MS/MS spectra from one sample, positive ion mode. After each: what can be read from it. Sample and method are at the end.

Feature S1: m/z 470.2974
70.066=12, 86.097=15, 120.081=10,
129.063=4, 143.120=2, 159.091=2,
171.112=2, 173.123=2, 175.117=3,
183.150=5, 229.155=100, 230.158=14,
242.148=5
Ion formula C22H40N5O6+; adduct and structure open. Class: Polypeptides. Elutes at 3.5 min.
Assigned peaks: 229.155 = C11H21N2O3+; 183.150 = C10H19N2O+; 120.081 = C8H10N+; 86.097 = C5H12N+; 70.066 = C4H8N+

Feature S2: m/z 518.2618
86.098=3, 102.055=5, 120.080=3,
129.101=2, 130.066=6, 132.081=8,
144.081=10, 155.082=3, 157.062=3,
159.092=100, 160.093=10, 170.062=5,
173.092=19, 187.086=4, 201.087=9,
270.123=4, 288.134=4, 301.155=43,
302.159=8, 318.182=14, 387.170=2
Likely formula C25H35N5O7 ([M+H]+, ion C25H36N5O7+). Elutes at 3.5 min.
Assigned peaks: 318.182 = C17H24N3O3+; 301.155 = C17H21N2O3+; 201.087 = C8H13N2O4+; 187.086 = C11H11N2O+; 173.092 = C7H13N2O3+; 159.092 = C10H11N2+; 144.081 = C10H10N+; 132.081 = C9H10N+; 130.066 = C9H8N+; 102.055 = C4H8NO2+

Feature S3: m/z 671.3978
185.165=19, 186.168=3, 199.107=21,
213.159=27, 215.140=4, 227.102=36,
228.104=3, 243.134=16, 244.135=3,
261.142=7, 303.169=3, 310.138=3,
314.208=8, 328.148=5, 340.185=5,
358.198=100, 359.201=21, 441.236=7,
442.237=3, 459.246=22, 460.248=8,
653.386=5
Likely formula C31H54N6O10 ([M+H]+, ion C31H55N6O10+). Elutes at 3.5 min.
Assigned peaks: 653.386 = C31H53N6O9+ (loss of H2O); 358.198 = C16H28N3O6+; 314.208 = C15H28N3O4+; 227.102 = C10H15N2O4+; 213.159 = C11H21N2O2+; 199.107 = C9H15N2O3+; 185.165 = C10H21N2O+

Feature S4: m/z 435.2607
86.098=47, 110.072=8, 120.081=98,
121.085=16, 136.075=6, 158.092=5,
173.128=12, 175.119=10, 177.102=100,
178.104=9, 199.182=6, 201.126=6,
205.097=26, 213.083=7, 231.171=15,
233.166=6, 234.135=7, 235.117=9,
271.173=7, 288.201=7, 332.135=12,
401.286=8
Likely formula C22H34N4O5 ([M+H]+, ion C22H35N4O5+). Elutes at 3.6 min.
Assigned peaks: 332.135 = C17H20N2O5+•; 231.171 = C11H23N2O3+; 205.097 = C11H13N2O2+; 177.102 = C10H13N2O+; 175.119 = C6H15N4O2+; 173.128 = C8H17N2O2+; 158.092 = C6H12N3O2+; 136.075 = C8H10NO+; 120.081 = C8H10N+; 110.072 = C5H8N3+
Possible structures for C22H34N4O5 [M+H]+ (probability): CC(C)CC(NC(=O)C(Cc1ccccc1)NC(=O)CN)C(=O)NC(C(=O)O)C(C)C (in silico): 18%; not listed: 82%

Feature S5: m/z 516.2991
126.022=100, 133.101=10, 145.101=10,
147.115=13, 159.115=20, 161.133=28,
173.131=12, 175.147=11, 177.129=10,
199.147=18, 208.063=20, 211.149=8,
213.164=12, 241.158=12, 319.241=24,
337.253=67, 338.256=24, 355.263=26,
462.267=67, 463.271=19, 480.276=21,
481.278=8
Likely formula C26H45NO7S ([M+H]+, ion C26H46NO7S+). Elutes at 4.0 min.
Assigned peaks: 480.276 = C26H42NO5S+ (loss of 2 H2O); 462.267 = C26H40NO4S+ (loss of 3 H2O); 355.263 = C24H35O2+ (loss of C2H11NO5S); 337.253 = C24H33O+ (loss of C2H13NO6S); 319.241 = C24H31+ (loss of C2H15NO7S); 241.158 = C17H21O+; 213.164 = C16H21+; 211.149 = C16H19+; 208.063 = C7H14NO4S+; 199.147 = C15H19+; 175.147 = C13H19+; 161.133 = C12H17+; 145.101 = C11H13+; 133.101 = C10H13+; 126.022 = C2H8NO3S+
Possible structures for C26H45NO7S [M+H]+ (probability): taurohyocholic acid, CC(CCC(=O)NCCS(=O)(=O)O)C1CCC2C3C(O)C(O)C4CC(O)CCC4(C)C3CCC12C: 30%; CC(CCC(=O)NCCS(=O)(=O)O)C1CCC2C3(O)CCC4CC(O)CCC4(C)C3CC(O)C12C: 5%; CC(CCC(=O)NCCS(=O)(=O)O)C1CCC2C3CC(O)C4CC(O)CCC4(C)C3CC(O)C12C: 3%; not listed: 62%

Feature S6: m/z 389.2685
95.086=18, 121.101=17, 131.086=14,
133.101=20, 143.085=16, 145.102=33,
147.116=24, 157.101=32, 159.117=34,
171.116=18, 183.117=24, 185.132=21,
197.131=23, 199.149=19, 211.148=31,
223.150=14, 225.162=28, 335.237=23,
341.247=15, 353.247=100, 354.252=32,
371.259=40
Putatively 3alpha,6beta,7beta,12alpha-Tetrahydroxy-5beta-cholan-24-oic Acid (C24H40O6, [M+H-2H2O]+): CC(CCC(=O)O)C1CCC2C3C(O)C(O)C4CC(O)CCC4(C)C3CC(O)C12C Alternative with the same formula: 1beta-Hydroxycholic acid (CC(CCC(=O)O)C1CCC2C3C(O)CC4CC(O)CC(O)C4(C)C3CC(O)C12C). Elutes at 4.3 min.
Assigned peaks: 371.259 = C24H35O3+ (loss of H2O); 353.247 = C24H33O2+ (loss of 2 H2O); 335.237 = C24H31O+ (loss of 3 H2O); 211.148 = C16H19+ (loss of C8H18O4); 199.149 = C15H19+ (loss of C9H18O4); 197.131 = C15H17+ (loss of C9H20O4); 185.132 = C14H17+; 183.117 = C14H15+; 171.116 = C13H15+; 159.117 = C12H15+; 157.101 = C12H13+; 147.116 = C11H15+; 143.085 = C11H11+; 133.101 = C10H13+; 131.086 = C10H11+; 121.101 = C9H13+; 95.086 = C7H11+

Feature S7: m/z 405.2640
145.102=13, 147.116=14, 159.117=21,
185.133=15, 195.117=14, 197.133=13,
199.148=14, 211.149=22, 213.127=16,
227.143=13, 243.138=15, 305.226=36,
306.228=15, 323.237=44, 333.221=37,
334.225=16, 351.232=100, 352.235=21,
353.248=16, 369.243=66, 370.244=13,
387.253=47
Likely formula C24H36O5 ([M+H]+, ion C24H37O5+). Class: Steroids and steroid derivatives. Elutes at 4.7 min.
Assigned peaks: 387.253 = C24H35O4+ (loss of H2O); 369.243 = C24H33O3+ (loss of 2 H2O); 351.232 = C24H31O2+ (loss of 3 H2O); 333.221 = C24H29O+ (loss of H8O4); 323.237 = C23H31O+ (loss of CH6O4); 305.226 = C23H29+ (loss of CH8O5); 243.138 = C16H19O2+ (loss of C8H18O3); 227.143 = C16H19O+ (loss of C8H18O4); 213.127 = C15H17O+ (loss of C9H20O4); 211.149 = C16H19+ (loss of C8H18O5); 199.148 = C15H19+; 197.133 = C15H17+; 195.117 = C15H15+; 185.133 = C14H17+; 159.117 = C12H15+; 147.116 = C11H15+; 145.102 = C11H13+
Possible structures for C24H36O5 [M+H]+ (probability): 12alpha-hydroxy-3,7-diketocholanic acid, CC(CCC(=O)O)C1CCC2C3C(=O)CC4CC(=O)CCC4(C)C3CC(O)C12C: 15%; 3alpha,12alpha-Dihydroxy-6-oxo-5beta-chol-7-en-24-oic Acid, CC(CCC(=O)O)C1CCC2C3=CC(=O)C4CC(O)CCC4(C)C3CC(O)C21C: 9%; 6,7-diketolithocholic acid, CC(CCC(=O)O)C1CCC2C3C(=O)C(=O)C4CC(O)CCC4(C)C3CCC12C: 4%; 3alpha-Hydroxy-1,7-dioxo-5beta-cholan-24-oic Acid, CC(CCC(=O)O)C1CCC2C3C(=O)CC4CC(O)CC(=O)C4(C)C3CCC12C: 4%; 2beta,3beta-Dihydroxy-6-oxo-5alpha-chol-7-en-24-oic acid, CC(CCC(=O)O)C1CCC2C3=CC(=O)C4CC(O)C(O)CC4(C)C3CCC21C: 3%; not listed: 65%

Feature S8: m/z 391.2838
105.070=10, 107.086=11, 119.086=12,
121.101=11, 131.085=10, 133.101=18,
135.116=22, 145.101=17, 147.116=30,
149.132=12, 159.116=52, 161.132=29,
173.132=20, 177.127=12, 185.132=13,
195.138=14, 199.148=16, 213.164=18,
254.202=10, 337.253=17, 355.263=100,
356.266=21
Likely formula C24H38O4 ([M+H]+, ion C24H39O4+). Class: Steroids and steroid derivatives. Elutes at 4.8 min.
Assigned peaks: 355.263 = C24H35O2+ (loss of 2 H2O); 337.253 = C24H33O+ (loss of 3 H2O); 254.202 = C19H26+•; 213.164 = C16H21+ (loss of C8H18O4); 199.148 = C15H19+ (loss of C9H20O4); 195.138 = C12H19O2+ (loss of C12H20O2); 185.132 = C14H17+; 177.127 = C12H17O+; 173.132 = C13H17+; 161.132 = C12H17+; 159.116 = C12H15+; 149.132 = C11H17+; 147.116 = C11H15+; 145.101 = C11H13+; 135.116 = C10H15+; 133.101 = C10H13+; 131.085 = C10H11+; 121.101 = C9H13+; 119.086 = C9H11+; 107.086 = C8H11+; 105.070 = C8H9+
Possible structures (probability): CC(CCC(=O)O)C1CCC2C3CC(=O)C4CC(O)CCC4(C)C3CCC12C as [M+H]+: 16%; 3beta,7beta-Dihydroxychol-5-en-24-oic Acid, CC(CCC(=O)O)C1CCC2C3C(O)C=C4CC(O)CCC4(C)C3CCC12C as [M+H]+: 6%; Muricholic acid, CC(CCC(=O)O)C1CCC2C3C(O)C(O)C4CC(O)CCC4(C)C3CCC12C as [M+H-H2O]+: 4%; 12alpha-hydroxy-3-oxo-5beta-cholan-24-oate, CC(CCC(=O)O)C1CCC2C3CCC4CC(=O)CCC4(C)C3CC(O)C12C as [M+H]+: 4%; not listed: 70%

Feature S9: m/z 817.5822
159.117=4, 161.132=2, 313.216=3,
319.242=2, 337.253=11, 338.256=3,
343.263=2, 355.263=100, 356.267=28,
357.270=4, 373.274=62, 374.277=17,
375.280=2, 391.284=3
Ion formula C48H81O10+; adduct and structure open. Class: Steroids and steroid derivatives. Elutes at 4.8 min.
Assigned peaks: 373.274 = C24H37O3+; 355.263 = C24H35O2+; 337.253 = C24H33O+; 159.117 = C12H15+
Possible structures for C24H40O5 [2M+H]+ (probability): cholic acid, CC(CCC(=O)O)C1CCC2C3C(O)CC4CC(O)CCC4(C)C3CC(O)C12C: 30%; not listed: 70%

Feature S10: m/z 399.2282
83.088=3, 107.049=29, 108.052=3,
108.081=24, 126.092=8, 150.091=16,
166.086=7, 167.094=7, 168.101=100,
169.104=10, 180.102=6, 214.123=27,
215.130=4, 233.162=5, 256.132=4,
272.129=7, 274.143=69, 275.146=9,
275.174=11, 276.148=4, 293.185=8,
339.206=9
Likely formula C23H30N2O4 ([M+H]+, ion C23H31N2O4+). Elutes at 4.8 min.
Assigned peaks: 339.206 = C21H27N2O2+ (loss of C2H4O2); 274.143 = C16H20NO3+ (loss of C7H11NO); 272.129 = C16H18NO3+ (loss of C7H13NO); 214.123 = C14H16NO+ (loss of C9H15NO3); 180.102 = C10H14NO2+; 168.101 = C9H14NO2+; 166.086 = C9H12NO2+; 150.091 = C9H12NO+; 126.092 = C7H12NO+; 108.081 = C7H10N+; 107.049 = C7H7O+

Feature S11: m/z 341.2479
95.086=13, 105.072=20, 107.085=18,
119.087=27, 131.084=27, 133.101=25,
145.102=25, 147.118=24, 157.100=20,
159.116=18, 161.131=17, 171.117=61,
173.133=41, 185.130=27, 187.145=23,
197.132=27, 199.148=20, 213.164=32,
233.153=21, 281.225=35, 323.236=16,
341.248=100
Ion formula C23H33O2+; adduct and structure open. Elutes at 4.9 min.
Assigned peaks: 341.248 = C23H33O2+ precursor; 323.236 = C23H31O+ (loss of H2O); 281.225 = C21H29+ (loss of C2H4O2); 233.153 = C15H21O2+ (loss of C8H12); 213.164 = C16H21+ (loss of C7H12O2); 199.148 = C15H19+ (loss of C8H14O2); 197.132 = C15H17+ (loss of C8H16O2); 173.133 = C13H17+ (loss of C10H16O2); 171.117 = C13H15+ (loss of C10H18O2); 157.100 = C12H13+ (loss of C11H20O2); 145.102 = C11H13+ (loss of C12H20O2); 133.101 = C10H13+; 107.085 = C8H11+; 95.086 = C7H11+
Possible structures (probability): CC=C1CCC2C(=C1C)CC1C2CC=C2CC(OC(C)=O)CCC21C as [M+H]+: 15%; CC12CCC(O)CC1=CCC1C2CCC2(C)C(c3ccoc3)CCC12 as [M+H]+: 5%; CC(=O)OC1CCC2(C)C(CCC3C4=CCC(C(C)=O)C4(C)CCC32)C1 as [M+H-H2O]+: 4%; not listed: 76%

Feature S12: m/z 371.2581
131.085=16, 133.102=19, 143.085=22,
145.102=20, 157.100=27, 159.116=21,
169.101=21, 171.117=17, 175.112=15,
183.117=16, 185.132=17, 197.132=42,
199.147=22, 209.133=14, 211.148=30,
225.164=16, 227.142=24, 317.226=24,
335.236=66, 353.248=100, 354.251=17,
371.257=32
Ion formula C24H35O3+; adduct and structure open. May be an in-source fragment. Elutes at 4.9 min.
Assigned peaks: 371.257 = C24H35O3+ precursor; 353.248 = C24H33O2+ (loss of H2O); 335.236 = C24H31O+ (loss of 2 H2O); 317.226 = C24H29+ (loss of 3 H2O); 227.142 = C16H19O+ (loss of C8H16O2); 225.164 = C17H21+ (loss of C7H14O3); 211.148 = C16H19+ (loss of C8H16O3); 209.133 = C16H17+ (loss of C8H18O3); 199.147 = C15H19+ (loss of C9H16O3); 197.132 = C15H17+ (loss of C9H18O3); 185.132 = C14H17+ (loss of C10H18O3); 183.117 = C14H15+ (loss of C10H20O3); 175.112 = C12H15O+ (loss of C12H20O2); 171.117 = C13H15+; 169.101 = C13H13+; 159.116 = C12H15+; 157.100 = C12H13+; 145.102 = C11H13+; 143.085 = C11H11+; 133.102 = C10H13+; 131.085 = C10H11+

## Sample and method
Sample origin: Mus musculus
Instrument: impact
Study design: Untargeted LC-MS/MS metabolomics of a large set of mouse-derived samples arranged in 96-well plates, with solvent blanks, 50% methanol controls and standard mix QCs.
Method: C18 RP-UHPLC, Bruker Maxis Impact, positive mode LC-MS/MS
